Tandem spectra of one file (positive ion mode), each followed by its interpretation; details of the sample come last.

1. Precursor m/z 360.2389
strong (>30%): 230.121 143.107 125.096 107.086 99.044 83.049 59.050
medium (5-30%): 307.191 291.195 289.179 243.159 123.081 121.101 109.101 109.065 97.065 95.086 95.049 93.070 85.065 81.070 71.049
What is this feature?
Ion C18H34NO6+, likely [M+NH4]+ of C18H30O6; structure open. Eluted at 203 s.
Fragment ions: 307.191: C18H27O4+ (loss of 2 H2O + NH3) | 289.179: C18H25O3+ (loss of H9NO3) | 243.159: C13H23O4+ | 143.107: C8H15O2+ | 125.096: C8H13O+ | 123.081: C8H11O+ | 121.101: C9H13+ | 109.101: C8H13+ | 109.065: C7H9O+ | 107.086: C8H11+ | 99.044: C5H7O2+ | 97.065: C6H9O+ | 95.086: C7H11+ | 95.049: C6H7O+ | 93.070: C7H9+ | 85.065: C5H9O+ | 83.049: C5H7O+ | 81.070: C6H9+ | 71.049: C4H7O+ | 59.050: C3H7O+

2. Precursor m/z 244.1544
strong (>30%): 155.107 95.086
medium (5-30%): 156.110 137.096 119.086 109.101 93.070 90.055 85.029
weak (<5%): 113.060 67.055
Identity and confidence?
Ion formula C12H22NO4+; adduct and structure open. Eluted at 203 s.
Fragment ions: 155.107: C9H15O2+ (loss of C3H7NO2) | 137.096: C9H13O+ | 119.086: C9H11+ | 113.060: C6H9O2+ | 109.101: C8H13+ | 95.086: C7H11+ | 93.070: C7H9+ | 90.055: C3H8NO2+ | 85.029: C4H5O2+ | 67.055: C5H7+

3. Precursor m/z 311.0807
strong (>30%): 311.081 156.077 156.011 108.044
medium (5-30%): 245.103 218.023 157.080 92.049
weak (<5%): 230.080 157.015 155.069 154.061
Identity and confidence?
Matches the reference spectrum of Sulfadimethoxine. Formula C12H14N4O4S, ion [M+H]+, structure COc1cc(NS(=O)(=O)c2ccc(N)cc2)nc(OC)n1. The spectrum does not separate it from Sulfadoxine (COc1ncnc(NS(=O)(=O)c2ccc(N)cc2)c1OC). Belongs to Benzene and substituted derivatives. Eluted at 205 s.
Fragment ions: 311.081: C12H15N4O4S+ precursor | 245.103: C12H13N4O2+ (loss of H2O2S) | 218.023: C6H8N3O4S+ (loss of C6H7N) | 156.077: C6H10N3O2+ | 156.011: C6H6NO2S+ | 154.061: C6H8N3O2+ | 108.044: C6H6NO+ | 92.049: C6H6N+

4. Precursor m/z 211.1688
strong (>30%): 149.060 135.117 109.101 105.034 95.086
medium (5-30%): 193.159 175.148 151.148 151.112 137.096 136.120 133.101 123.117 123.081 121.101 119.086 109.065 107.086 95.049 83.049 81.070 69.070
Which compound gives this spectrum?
Ion C13H23O2+, likely [M+H]+ of C13H22O2; structure open. Eluted at 205 s.
Fragment ions: 193.159: C13H21O+ (loss of H2O) | 175.148: C13H19+ (loss of 2 H2O) | 151.148: C11H19+ (loss of C2H4O2) | 151.112: C10H15O+ (loss of C3H8O) | 137.096: C9H13O+ (loss of C4H10O) | 135.117: C10H15+ (loss of C3H8O2) | 133.101: C10H13+ (loss of C3H10O2) | 123.117: C9H15+ (loss of C4H8O2) | 123.081: C8H11O+ (loss of C5H12O) | 121.101: C9H13+ (loss of C4H10O2) | 109.101: C8H13+ | 109.065: C7H9O+ | 107.086: C8H11+ | 95.086: C7H11+ | 95.049: C6H7O+ | 83.049: C5H7O+ | 81.070: C6H9+ | 69.070: C5H9+

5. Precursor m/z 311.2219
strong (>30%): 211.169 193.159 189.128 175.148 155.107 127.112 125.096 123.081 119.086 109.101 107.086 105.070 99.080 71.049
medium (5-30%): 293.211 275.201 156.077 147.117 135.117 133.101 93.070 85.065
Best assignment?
Ion formula C18H31O4+; adduct and structure open. Eluted at 208 s.
Fragment ions: 293.211: C18H29O3+ (loss of H2O) | 275.201: C18H27O2+ (loss of 2 H2O) | 211.169: C13H23O2+ | 193.159: C13H21O+ | 175.148: C13H19+ | 155.107: C9H15O2+ | 147.117: C11H15+ | 135.117: C10H15+ | 133.101: C10H13+ | 127.112: C8H15O+ | 125.096: C8H13O+ | 123.081: C8H11O+ | 119.086: C9H11+ | 109.101: C8H13+ | 107.086: C8H11+ | 105.070: C8H9+ | 99.080: C6H11O+ | 93.070: C7H9+ | 85.065: C5H9O+ | 71.049: C4H7O+

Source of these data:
Sample origin: Homo sapiens
Acquired on: Q Exactive
Study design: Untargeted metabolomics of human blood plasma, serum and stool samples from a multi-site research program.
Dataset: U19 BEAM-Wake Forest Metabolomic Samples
